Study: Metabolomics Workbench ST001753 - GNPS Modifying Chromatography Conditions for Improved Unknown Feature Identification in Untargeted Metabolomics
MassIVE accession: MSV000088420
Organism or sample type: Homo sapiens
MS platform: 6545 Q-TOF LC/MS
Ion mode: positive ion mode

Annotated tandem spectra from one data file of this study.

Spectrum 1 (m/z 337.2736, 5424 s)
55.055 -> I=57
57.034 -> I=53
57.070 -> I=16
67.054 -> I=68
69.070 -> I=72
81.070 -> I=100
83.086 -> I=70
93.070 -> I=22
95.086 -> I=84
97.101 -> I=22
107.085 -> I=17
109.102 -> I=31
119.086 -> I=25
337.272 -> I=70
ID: The ion is C21H37O3+.
Peak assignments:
  55.055 C4H7+
  57.034 C3H5O+
  57.070 C4H9+
  67.054 C5H7+
  69.070 C5H9+
  81.070 C6H9+
  83.086 C6H11+
  93.070 C7H9+
  95.086 C7H11+
  97.101 C7H13+
  107.085 C8H11+
  109.102 C8H13+
  119.086 C9H11+
  337.272 C21H37O3+ precursor

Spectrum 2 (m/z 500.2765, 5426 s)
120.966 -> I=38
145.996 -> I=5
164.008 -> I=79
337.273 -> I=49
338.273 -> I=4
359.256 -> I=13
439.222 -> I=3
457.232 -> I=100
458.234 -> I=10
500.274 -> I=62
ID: [M+Na]+ of LPE 18:2, C23H44NO7P.
Peak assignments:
  145.996 C2H6NNaO3P+
  164.008 C2H8NNaO4P+
  337.273 C21H37O3+ loss of C2H7NNaO4P
  359.256 C21H36NaO3+ loss of C2H8NO4P
  457.232 C21H39NaO7P+ loss of C2H5N
  500.274 C23H44NNaO7P+ precursor

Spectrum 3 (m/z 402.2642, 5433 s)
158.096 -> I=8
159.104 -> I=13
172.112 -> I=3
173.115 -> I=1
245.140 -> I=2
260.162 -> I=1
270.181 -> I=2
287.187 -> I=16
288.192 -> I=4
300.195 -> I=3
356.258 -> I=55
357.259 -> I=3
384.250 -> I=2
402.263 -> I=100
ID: Likely formula C24H35NO4 ([M+H]+, ion C24H36NO4+). Class: Carboxylic acids and derivatives.
Peak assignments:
  158.096 C11H12N+
  159.104 C11H13N+•
  172.112 C12H14N+
  287.187 C18H25NO2+•
  300.195 C19H26NO2+ loss of C5H10O2
  356.258 C23H34NO2+ loss of CH2O2
  402.263 C24H36NO4+ precursor

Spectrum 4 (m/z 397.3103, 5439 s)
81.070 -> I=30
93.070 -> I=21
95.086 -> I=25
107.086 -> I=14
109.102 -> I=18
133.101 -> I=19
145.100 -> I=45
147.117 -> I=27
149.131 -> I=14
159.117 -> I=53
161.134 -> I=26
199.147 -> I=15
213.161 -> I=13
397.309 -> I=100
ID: The ion is C27H41O2+. Class: Steroids and steroid derivatives.
Candidates, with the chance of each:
  3beta,7alpha-Dihydroxy-5-cholestenoate, CC(CCCC(C)C1CCC2C3C(O)C=C4CC(O)CCC4(C)C3CCC12C)C(=O)O as [M+H-2H2O]+: 0.22
  CC(CCCC(C)C1CCC2C3C=CC4=CC(O)CCC4(C)C3CCC12C)C(=O)O as [M+H-H2O]+: 0.04
  3beta,4beta-dihydroxycholest-5-en-26-oate, CC(CCCC(C)C1CCC2C3CC=C4C(O)C(O)CCC4(C)C3CCC12C)C(=O)O as [M+H-2H2O]+: 0.04
  none of these: 0.70
Peak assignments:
  81.070 C6H9+
  93.070 C7H9+
  95.086 C7H11+
  109.102 C8H13+
  133.101 C10H13+
  147.117 C11H15+
  159.117 C12H15+
  199.147 C15H19+ loss of C12H22O2
  397.309 C27H41O2+ precursor

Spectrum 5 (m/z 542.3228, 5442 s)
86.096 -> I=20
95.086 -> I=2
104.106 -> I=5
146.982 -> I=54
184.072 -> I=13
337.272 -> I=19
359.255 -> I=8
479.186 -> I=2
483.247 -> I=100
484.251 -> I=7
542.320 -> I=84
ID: Likely formula C26H50NO7P ([M+Na]+, ion C26H50NNaO7P+). Class: Glycerophospholipids.
Peak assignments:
  86.096 C5H12N+
  104.106 C5H14NO+
  146.982 C2H5NaO4P+
  359.255 C21H36NaO3+ loss of C5H14NO4P
  483.247 C23H41NaO7P+ loss of C3H9N
  542.320 C26H50NNaO7P+ precursor

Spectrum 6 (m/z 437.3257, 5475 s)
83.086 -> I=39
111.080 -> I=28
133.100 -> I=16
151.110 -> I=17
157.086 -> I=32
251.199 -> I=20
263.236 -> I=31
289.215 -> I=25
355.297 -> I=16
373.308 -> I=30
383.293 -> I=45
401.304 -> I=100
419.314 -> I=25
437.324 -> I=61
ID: Best ion formula, uncertain: C26H45O5+.
Peak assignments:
  83.086 C6H11+
  111.080 C7H11O+
  133.100 C10H13+
  157.086 C8H13O3+
  251.199 C16H27O2+ loss of C10H18O3
  263.236 C18H31O+ loss of C8H14O4
  289.215 C19H29O2+ loss of C7H16O3
  355.297 C25H39O+ loss of CH6O4
  373.308 C25H41O2+ loss of CH2O2 + H2O
  383.293 C26H39O2+ loss of 3 H2O
  401.304 C26H41O3+ loss of 2 H2O
  419.314 C26H43O4+ loss of H2O
  437.324 C26H45O5+ precursor

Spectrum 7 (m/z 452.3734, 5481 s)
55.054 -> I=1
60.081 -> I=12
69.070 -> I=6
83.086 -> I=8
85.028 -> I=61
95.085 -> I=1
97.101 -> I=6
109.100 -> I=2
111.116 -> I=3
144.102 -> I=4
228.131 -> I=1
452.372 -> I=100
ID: The ion is C27H50NO4+. Class: Fatty Acyls.
Peak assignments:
  60.081 C3H10N+
  69.070 C5H9+
  83.086 C6H11+
  85.028 C4H5O2+
  97.101 C7H13+
  111.116 C8H15+
  144.102 C7H14NO2+
  452.372 C27H50NO4+ precursor

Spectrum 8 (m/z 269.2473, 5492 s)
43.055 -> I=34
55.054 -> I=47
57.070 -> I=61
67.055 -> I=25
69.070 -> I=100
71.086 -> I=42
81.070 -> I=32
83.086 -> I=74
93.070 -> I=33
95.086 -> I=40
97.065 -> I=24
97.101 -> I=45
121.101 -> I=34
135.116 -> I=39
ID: The ion is C17H33O2+. Class: Fatty Acyls.
Candidates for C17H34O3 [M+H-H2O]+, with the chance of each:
  methyl 7-hydroxyhexadecanoate, CCCCCCCCCC(O)CCCCCC(=O)OC: 0.07
  methyl 10-hydroxyhexadecanoate, CCCCCCC(O)CCCCCCCCC(=O)OC: 0.07
  methyl 8-hydroxyhexadecanoate, CCCCCCCCC(O)CCCCCCC(=O)OC: 0.06
  methyl 6-hydroxyhexadecanoate, CCCCCCCCCCC(O)CCCCC(=O)OC: 0.05
  methyl 9-hydroxyhexadecanoate, CCCCCCCC(O)CCCCCCCC(=O)OC: 0.03
  none of these: 0.72
Peak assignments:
  43.055 C3H7+
  55.054 C4H7+
  57.070 C4H9+
  67.055 C5H7+
  69.070 C5H9+
  71.086 C5H11+ loss of C12H22O2
  81.070 C6H9+ loss of C11H24O2
  83.086 C6H11+ loss of C11H22O2
  93.070 C7H9+ loss of C10H24O2
  95.086 C7H11+ loss of C10H22O2
  97.065 C6H9O+ loss of C11H24O
  97.101 C7H13+ loss of C10H20O2
  121.101 C9H13+ loss of C8H20O2
  135.116 C10H15+ loss of C7H18O2

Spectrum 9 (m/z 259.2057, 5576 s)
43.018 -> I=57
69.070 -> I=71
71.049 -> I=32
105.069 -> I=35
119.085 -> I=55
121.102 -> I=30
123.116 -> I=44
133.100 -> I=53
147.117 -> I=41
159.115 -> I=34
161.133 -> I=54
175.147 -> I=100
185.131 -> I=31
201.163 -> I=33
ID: The ion is C18H27O+. Class: Prenol lipids.
Peak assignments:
  43.018 C2H3O+
  69.070 C5H9+ loss of C13H18O
  71.049 C4H7O+ loss of C14H20
  105.069 C8H9+ loss of C10H18O
  119.085 C9H11+ loss of C9H16O
  121.102 C9H13+ loss of C9H14O
  123.116 C9H15+ loss of C9H12O
  133.100 C10H13+ loss of C8H14O
  147.117 C11H15+ loss of C7H12O
  161.133 C12H17+ loss of C6H10O
  175.147 C13H19+ loss of C5H8O
  201.163 C15H21+ loss of C3H6O

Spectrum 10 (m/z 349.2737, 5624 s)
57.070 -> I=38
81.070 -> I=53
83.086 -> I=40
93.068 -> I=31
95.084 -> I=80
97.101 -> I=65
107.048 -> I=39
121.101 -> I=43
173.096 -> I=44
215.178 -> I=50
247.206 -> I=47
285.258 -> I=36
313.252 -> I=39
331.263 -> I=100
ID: The ion is C22H37O3+.
Peak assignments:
  57.070 C4H9+
  81.070 C6H9+
  83.086 C6H11+
  95.084 C7H11+
  97.101 C7H13+
  121.101 C9H13+
  173.096 C12H13O+ loss of C10H24O2
  215.178 C16H23+ loss of C6H14O3
  247.206 C17H27O+ loss of C5H10O2
  285.258 C21H33+ loss of CH2O2 + H2O
  313.252 C22H33O+ loss of 2 H2O
  331.263 C22H35O2+ loss of H2O

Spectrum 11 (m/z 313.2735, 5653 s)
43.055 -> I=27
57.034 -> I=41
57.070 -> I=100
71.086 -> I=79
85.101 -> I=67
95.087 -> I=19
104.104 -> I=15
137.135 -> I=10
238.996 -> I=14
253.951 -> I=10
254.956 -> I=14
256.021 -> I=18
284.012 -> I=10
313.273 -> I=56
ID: The ion is C19H37O3+.
Peak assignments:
  43.055 C3H7+
  57.034 C3H5O+
  57.070 C4H9+
  71.086 C5H11+
  85.101 C6H13+
  313.273 C19H37O3+ precursor

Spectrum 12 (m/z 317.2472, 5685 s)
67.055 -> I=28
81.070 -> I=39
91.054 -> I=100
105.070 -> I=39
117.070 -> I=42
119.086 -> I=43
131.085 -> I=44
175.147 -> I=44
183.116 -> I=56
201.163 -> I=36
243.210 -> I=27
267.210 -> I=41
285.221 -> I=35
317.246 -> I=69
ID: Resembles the [M+H]+ spectrum of 6-pentadeca-1,3,6,9-tetraenyloxan-2-one (CCCCCC=CCC=CCC=CC=CC1CCCC(=O)O1, m/z 303.2319); the precursor differs by +CH2. Ion C21H33O2+, neutral C21H32O2. Probably one more CH2 (methylated form or homolog); the site is not known. Treat the relationship as a lead only.
Peak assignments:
  67.055 C5H7+
  81.070 C6H9+
  91.054 C7H7+
  105.070 C8H9+
  117.070 C9H9+
  119.086 C9H11+ loss of C12H22O2
  131.085 C10H11+ loss of C11H22O2
  175.147 C13H19+ loss of C8H14O2
  201.163 C15H21+ loss of C6H12O2
  243.210 C18H27+ loss of C3H6O2
  267.210 C20H27+ loss of CH6O2
  285.221 C20H29O+ loss of CH4O
  317.246 C21H33O2+ precursor

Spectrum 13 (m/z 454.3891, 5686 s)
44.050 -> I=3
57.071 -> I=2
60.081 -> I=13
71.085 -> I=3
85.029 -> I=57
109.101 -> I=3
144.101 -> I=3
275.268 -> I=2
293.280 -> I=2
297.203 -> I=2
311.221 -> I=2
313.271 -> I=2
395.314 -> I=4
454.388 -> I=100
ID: Lipid: CAR 20:1 (C27H51NO4, [M+H]+).
Peak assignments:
  44.050 C2H6N+
  60.081 C3H10N+
  71.085 C5H11+
  85.029 C4H5O2+
  109.101 C8H13+
  144.101 C7H14NO2+
  395.314 C24H43O4+ loss of C3H9N
  454.388 C27H52NO4+ precursor

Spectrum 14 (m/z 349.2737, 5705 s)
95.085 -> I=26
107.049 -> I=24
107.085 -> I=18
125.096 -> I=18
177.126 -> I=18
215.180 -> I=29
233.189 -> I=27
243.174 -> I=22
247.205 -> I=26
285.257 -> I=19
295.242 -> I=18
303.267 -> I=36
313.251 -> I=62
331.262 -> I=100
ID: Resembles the [M+H-2H2O]+ spectrum of FA 18:2;O3 (m/z 293.2111); the precursor differs by +C4H8. Ion formula C22H37O3+. The scaffold is a hypothesis.
Peak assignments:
  95.085 C7H11+
  107.049 C7H7O+
  107.085 C8H11+
  125.096 C8H13O+
  177.126 C12H17O+ loss of C10H20O2
  215.180 C16H23+ loss of C6H14O3
  247.205 C17H27O+ loss of C5H10O2
  285.257 C21H33+ loss of CH2O2 + H2O
  295.242 C22H31+ loss of 3 H2O
  303.267 C21H35O+ loss of CH2O2
  313.251 C22H33O+ loss of 2 H2O
  331.262 C22H35O2+ loss of H2O

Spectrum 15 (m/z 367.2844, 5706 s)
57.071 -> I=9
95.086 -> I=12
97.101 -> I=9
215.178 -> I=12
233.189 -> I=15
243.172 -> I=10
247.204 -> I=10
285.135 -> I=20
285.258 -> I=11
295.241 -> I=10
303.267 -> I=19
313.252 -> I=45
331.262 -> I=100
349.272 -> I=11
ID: The ion is C22H39O4+.
Peak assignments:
  57.071 C4H9+
  95.086 C7H11+
  97.101 C7H13+
  233.189 C16H25O+ loss of C6H14O3
  285.258 C21H33+ loss of CH6O4
  295.241 C22H31+ loss of H8O4
  303.267 C21H35O+ loss of CH2O2 + H2O
  313.252 C22H33O+ loss of 3 H2O
  331.262 C22H35O2+ loss of 2 H2O
  349.272 C22H37O3+ loss of H2O

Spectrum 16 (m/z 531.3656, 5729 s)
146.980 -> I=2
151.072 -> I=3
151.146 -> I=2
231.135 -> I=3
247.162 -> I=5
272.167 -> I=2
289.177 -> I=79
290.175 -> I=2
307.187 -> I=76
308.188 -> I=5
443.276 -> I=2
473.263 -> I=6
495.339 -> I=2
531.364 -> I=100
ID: Likely formula C30H52O6 ([M+Na]+, ion C30H52NaO6+).
Peak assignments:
  289.177 C16H26NaO3+
  307.187 C16H28NaO4+
  531.364 C30H52NaO6+ precursor

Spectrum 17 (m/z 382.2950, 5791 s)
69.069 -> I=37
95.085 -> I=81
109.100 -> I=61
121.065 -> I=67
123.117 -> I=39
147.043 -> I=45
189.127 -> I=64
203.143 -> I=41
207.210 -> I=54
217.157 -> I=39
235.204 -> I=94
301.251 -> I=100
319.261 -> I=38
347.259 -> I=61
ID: Likely formula C22H36O4 ([M+NH4]+, ion C22H40NO4+).
Peak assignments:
  69.069 C5H9+
  95.085 C7H11+
  109.100 C8H13+
  121.065 C8H9O+
  123.117 C9H15+
  147.043 C9H7O2+
  189.127 C13H17O+ loss of C9H23NO3
  203.143 C14H19O+ loss of C8H21NO3
  207.210 C15H27+ loss of C7H13NO4
  301.251 C21H33O+ loss of CH7NO3
  319.261 C21H35O2+ loss of CH5NO2
  347.259 C22H35O3+ loss of H2O + NH3

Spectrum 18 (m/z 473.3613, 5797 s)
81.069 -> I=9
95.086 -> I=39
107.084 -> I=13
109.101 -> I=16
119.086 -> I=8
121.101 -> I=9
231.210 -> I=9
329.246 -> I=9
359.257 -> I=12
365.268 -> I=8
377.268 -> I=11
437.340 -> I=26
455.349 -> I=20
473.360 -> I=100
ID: Best ion formula, uncertain: C30H49O4+.
Peak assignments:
  81.069 C6H9+
  95.086 C7H11+
  107.084 C8H11+
  109.101 C8H13+
  119.086 C9H11+
  121.101 C9H13+
  231.210 C17H27+
  329.246 C22H33O2+ loss of C8H16O2
  359.257 C23H35O3+ loss of C7H14O
  365.268 C22H37O4+ loss of C8H12
  377.268 C23H37O4+ loss of C7H12
  437.340 C30H45O2+ loss of 2 H2O
  455.349 C30H47O3+ loss of H2O
  473.360 C30H49O4+ precursor

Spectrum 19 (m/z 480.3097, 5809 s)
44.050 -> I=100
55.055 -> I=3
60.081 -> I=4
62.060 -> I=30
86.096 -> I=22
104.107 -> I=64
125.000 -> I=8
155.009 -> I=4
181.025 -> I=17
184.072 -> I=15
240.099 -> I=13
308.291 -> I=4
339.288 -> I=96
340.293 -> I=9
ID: The ion is C23H47NO7P+. Class: Glycerophospholipids.
Peak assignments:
  44.050 C2H6N+
  60.081 C3H10N+
  62.060 C2H8NO+
  86.096 C5H12N+
  104.107 C5H14NO+
  125.000 C2H6O4P+
  155.009 C3H8O5P+
  181.025 C5H10O5P+
  184.072 C5H15NO4P+
  240.099 C8H19NO5P+
  339.288 C21H39O3+ loss of C2H8NO4P

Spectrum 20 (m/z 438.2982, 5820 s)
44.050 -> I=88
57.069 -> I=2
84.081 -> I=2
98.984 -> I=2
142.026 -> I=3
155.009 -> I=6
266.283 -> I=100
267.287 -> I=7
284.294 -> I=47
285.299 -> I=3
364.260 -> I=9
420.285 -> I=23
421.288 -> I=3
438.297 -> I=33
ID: [M+H]+ of C21H44NO6P. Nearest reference: LPE O-16:1; the fit is partial. Double-bond position and branching are not determined. Class: ether lysophosphatidylethanolamine.
Peak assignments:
  84.081 C5H10N+
  98.984 H4O4P+
  142.026 C2H9NO4P+
  155.009 C3H8O5P+
  266.283 C18H36N+ loss of C3H9O6P
  284.294 C18H38NO+ loss of C3H7O5P
  364.260 C18H39NO4P+ loss of C3H6O2
  420.285 C21H43NO5P+ loss of H2O
  438.297 C21H45NO6P+ precursor

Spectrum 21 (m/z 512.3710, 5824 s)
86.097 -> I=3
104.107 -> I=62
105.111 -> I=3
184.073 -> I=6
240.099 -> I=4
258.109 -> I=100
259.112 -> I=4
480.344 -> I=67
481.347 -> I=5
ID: Likely formula C25H54NO7P ([M+H]+, ion C25H55NO7P+).
Candidates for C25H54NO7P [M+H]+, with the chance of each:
  1-O-(2-methoxyhexadecyl)-glycerol-3-phosphocholine, CCCCCCCCCCCCCCC(COCC(O)COP(=O)([O-])OCC[N+](C)(C)C)OC: 0.23
  CCCCCCCCCCCCCCCC(OC)OCC(O)COP(=O)([O-])OCC[N+](C)(C)C (in silico): 0.13
  none of these: 0.64
Peak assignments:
  104.107 C5H14NO+
  184.073 C5H15NO4P+
  240.099 C8H19NO5P+
  258.109 C8H21NO6P+
  480.344 C24H51NO6P+ loss of CH4O

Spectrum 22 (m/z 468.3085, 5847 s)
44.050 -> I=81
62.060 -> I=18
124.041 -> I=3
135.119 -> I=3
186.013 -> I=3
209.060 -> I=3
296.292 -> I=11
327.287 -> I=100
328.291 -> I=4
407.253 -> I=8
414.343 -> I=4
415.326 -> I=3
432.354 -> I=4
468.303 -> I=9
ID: Fragments are those of a lysophosphatidylethanolamine. Mass fits LPE 17:0, C22H46NO7P, as [M+H]+.
Peak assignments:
  44.050 C2H6N+
  62.060 C2H8NO+
  327.287 C20H39O3+ loss of C2H8NO4P
  468.303 C22H47NO7P+ precursor

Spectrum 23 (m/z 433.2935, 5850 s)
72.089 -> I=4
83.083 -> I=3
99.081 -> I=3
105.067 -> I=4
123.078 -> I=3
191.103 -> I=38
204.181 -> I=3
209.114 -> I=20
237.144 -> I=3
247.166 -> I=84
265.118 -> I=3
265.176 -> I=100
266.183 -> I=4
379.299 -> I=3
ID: Likely formula C24H42O5 ([M+Na]+, ion C24H42NaO5+).
Candidates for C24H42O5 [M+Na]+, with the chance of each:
  3-(3-hydroxytetradec-2-enoyloxy)dec-2-enoic acid, CCCCCCCCCCCC(O)=CC(=O)OC(=CC(=O)O)CCCCCCC: 0.41
  3-(3-hydroxydec-2-enoyloxy)tetradec-2-enoic acid, CCCCCCCCCCCC(=CC(=O)O)OC(=O)C=C(O)CCCCCCC: 0.28
  none of these: 0.31
Peak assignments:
  191.103 C10H16NaO2+
  209.114 C10H18NaO3+
  247.166 C14H24NaO2+ loss of C10H18O3
  265.176 C14H26NaO3+ loss of C10H16O2

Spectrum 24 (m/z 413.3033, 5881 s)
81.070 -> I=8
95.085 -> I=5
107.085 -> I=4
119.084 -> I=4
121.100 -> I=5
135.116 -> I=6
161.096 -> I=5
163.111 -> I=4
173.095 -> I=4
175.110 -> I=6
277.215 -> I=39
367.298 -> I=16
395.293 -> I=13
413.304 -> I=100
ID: The ion is C27H41O3+. Class: Steroids and steroid derivatives.
Candidates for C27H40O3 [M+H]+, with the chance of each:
  CC(CCCC(C)C1CCC2C3CCC4=CC(=O)C=CC4(C)C3CCC12C)C(=O)O: 0.30
  CC(C)C(=O)CCC(C)C1CCC2C3C4OC4C4=CC(=O)CCC4(C)C3CCC12C: 0.04
  none of these: 0.66
Peak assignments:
  81.070 C6H9+
  95.085 C7H11+
  107.085 C8H11+
  121.100 C9H13+
  135.116 C10H15+
  161.096 C11H13O+
  163.111 C11H15O+
  173.095 C12H13O+
  277.215 C18H29O2+ loss of C9H12O
  367.298 C26H39O+ loss of CH2O2
  395.293 C27H39O2+ loss of H2O
  413.304 C27H41O3+ precursor

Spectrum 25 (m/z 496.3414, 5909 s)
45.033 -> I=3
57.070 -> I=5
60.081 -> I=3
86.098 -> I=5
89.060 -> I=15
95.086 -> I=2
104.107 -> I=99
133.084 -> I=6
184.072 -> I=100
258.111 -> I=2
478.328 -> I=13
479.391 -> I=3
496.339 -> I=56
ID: [M+H]+ of LPC 16:0, C24H50NO7P; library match, given at the level the spectrum supports. Belongs to lysophosphatidylcholine.
Peak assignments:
  60.081 C3H10N+
  104.107 C5H14NO+
  184.072 C5H15NO4P+
  478.328 C24H49NO6P+ loss of H2O
  496.339 C24H51NO7P+ precursor

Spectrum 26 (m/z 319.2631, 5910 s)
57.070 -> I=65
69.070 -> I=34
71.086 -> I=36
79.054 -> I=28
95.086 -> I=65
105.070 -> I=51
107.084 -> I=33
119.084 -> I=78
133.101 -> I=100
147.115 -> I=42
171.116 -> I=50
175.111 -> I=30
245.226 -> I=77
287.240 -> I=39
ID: The ion is C21H35O2+.
Peak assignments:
  57.070 C4H9+
  69.070 C5H9+
  71.086 C5H11+
  79.054 C6H7+
  95.086 C7H11+
  105.070 C8H9+
  119.084 C9H11+
  133.101 C10H13+ loss of C11H22O2
  171.116 C13H15+ loss of C8H20O2
  175.111 C12H15O+ loss of C9H20O
  245.226 C18H29+ loss of C3H6O2

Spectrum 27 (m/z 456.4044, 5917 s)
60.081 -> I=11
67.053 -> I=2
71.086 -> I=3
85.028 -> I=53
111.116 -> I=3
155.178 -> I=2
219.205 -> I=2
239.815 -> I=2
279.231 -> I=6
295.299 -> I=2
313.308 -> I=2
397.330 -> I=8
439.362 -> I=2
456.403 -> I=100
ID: Fragments are those of a acylcarnitine. Mass fits CAR 20:0, C27H53NO4, as [M+H]+.
Peak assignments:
  60.081 C3H10N+
  71.086 C5H11+
  85.028 C4H5O2+
  111.116 C8H15+
  397.330 C24H45O4+ loss of C3H9N
  456.403 C27H54NO4+ precursor

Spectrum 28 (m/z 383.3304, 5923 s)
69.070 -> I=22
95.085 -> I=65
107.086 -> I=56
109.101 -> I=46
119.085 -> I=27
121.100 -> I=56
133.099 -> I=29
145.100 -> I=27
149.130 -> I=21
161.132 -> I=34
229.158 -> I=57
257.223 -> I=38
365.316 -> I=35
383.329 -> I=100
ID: The ion is C27H43O+.
Peak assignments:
  69.070 C5H9+
  95.085 C7H11+
  107.086 C8H11+
  109.101 C8H13+
  119.085 C9H11+
  121.100 C9H13+
  145.100 C11H13+
  161.132 C12H17+
  229.158 C16H21O+ loss of C11H22
  383.329 C27H43O+ precursor

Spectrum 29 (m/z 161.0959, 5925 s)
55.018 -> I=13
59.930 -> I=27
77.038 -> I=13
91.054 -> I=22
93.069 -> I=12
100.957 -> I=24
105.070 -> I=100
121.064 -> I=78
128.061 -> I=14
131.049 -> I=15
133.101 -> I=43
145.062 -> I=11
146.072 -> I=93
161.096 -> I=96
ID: The ion is C11H13O+.
Candidates, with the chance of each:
  2,8-dimethyl-3,4-dihydro-2H-chromen-4-ol, Cc1cccc2c1OC(C)CC2O as [M+H-H2O]+: 0.04
  2,6-dimethyl-2H-chromene, Cc1ccc2c(c1)C=CC(C)O2 as [M+H]+: 0.03
  2,7-dimethyl-2H-chromene, Cc1ccc2c(c1)OC(C)C=C2 as [M+H]+: 0.03
  Cc1ccc2c(c1)C(O)C(C)CO2 as [M+H-H2O]+ (in silico): 0.03
  none of these: 0.87
Peak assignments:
  55.018 C3H3O+ loss of C8H10
  77.038 C6H5+ loss of C5H8O
  91.054 C7H7+ loss of C4H6O
  93.069 C7H9+ loss of C4H4O
  105.070 C8H9+ loss of C3H4O
  121.064 C8H9O+ loss of C3H4
  128.061 C10H8+•
  131.049 C9H7O+ loss of C2H6
  133.101 C10H13+ loss of CO
  146.072 C10H10O+•
  161.096 C11H13O+ precursor

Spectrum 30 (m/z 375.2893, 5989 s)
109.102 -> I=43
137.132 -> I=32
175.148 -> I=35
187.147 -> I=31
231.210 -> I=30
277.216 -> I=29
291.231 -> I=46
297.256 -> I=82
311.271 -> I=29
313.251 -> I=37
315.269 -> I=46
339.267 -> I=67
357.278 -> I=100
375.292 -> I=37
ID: The ion is C24H39O3+.
Peak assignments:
  109.102 C8H13+
  137.132 C10H17+
  175.148 C13H19+
  231.210 C17H27+ loss of C7H12O3
  277.216 C18H29O2+ loss of C6H10O
  291.231 C19H31O2+ loss of C5H8O
  297.256 C22H33+ loss of C2H6O3
  311.271 C23H35+ loss of CH2O2 + H2O
  313.251 C22H33O+ loss of C2H6O2
  339.267 C24H35O+ loss of 2 H2O
  357.278 C24H37O2+ loss of H2O
  375.292 C24H39O3+ precursor
